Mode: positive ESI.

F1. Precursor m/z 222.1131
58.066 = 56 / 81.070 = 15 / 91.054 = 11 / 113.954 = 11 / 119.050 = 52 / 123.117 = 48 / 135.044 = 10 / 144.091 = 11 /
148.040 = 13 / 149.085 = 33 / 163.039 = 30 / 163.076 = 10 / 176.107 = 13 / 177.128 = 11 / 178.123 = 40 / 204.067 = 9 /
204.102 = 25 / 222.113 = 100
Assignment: Composition C12H16NO3+; not identified further. tR 631 s.
Peaks:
222.113 precursor
204.102 C12H14NO2+
178.123 C11H16NO+
176.107 C11H14NO+
163.076 C10H11O2+
163.039 C9H7O3+
149.085 C9H11NO+•
148.040 C8H6NO2+
135.044 C8H7O2+
123.117 C9H15+
119.050 C8H7O+
91.054 C7H7+
81.070 C6H9+
58.066 C3H8N+

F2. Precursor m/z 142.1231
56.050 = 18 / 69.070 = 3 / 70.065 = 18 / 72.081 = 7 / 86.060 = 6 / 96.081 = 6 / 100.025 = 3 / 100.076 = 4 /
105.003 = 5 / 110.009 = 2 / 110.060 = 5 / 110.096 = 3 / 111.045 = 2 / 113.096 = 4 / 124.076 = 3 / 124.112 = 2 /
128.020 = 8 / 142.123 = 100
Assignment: Composition C8H16NO+; not identified further. tR 633 s.
Peaks:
142.123 precursor
124.112 C8H14N+
113.096 C7H13O+
110.096 C7H12N+
100.076 C5H10NO+
96.081 C6H10N+
86.060 C4H8NO+
72.081 C4H10N+
70.065 C4H8N+
69.070 C5H9+
56.050 C3H6N+

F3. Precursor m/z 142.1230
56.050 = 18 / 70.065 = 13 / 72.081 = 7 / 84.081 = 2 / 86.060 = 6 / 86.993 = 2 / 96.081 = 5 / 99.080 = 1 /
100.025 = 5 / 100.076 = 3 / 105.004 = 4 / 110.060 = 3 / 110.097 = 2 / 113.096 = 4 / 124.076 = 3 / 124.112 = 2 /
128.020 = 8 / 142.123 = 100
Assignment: Composition C8H16NO+; not identified further. tR 636 s.
Peaks:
142.123 precursor
124.112 C8H14N+
113.096 C7H13O+
110.097 C7H12N+
100.076 C5H10NO+
99.080 C6H11O+
96.081 C6H10N+
86.060 C4H8NO+
84.081 C5H10N+
72.081 C4H10N+
70.065 C4H8N+
56.050 C3H6N+

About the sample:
Instrument: Q Exactive
Preparation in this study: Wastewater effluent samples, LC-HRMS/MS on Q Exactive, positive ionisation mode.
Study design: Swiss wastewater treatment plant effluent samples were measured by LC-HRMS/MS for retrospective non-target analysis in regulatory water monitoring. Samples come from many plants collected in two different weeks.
Material: wastewater effluent
Method: positive mode LC-MS/MS Q Exactive
Project: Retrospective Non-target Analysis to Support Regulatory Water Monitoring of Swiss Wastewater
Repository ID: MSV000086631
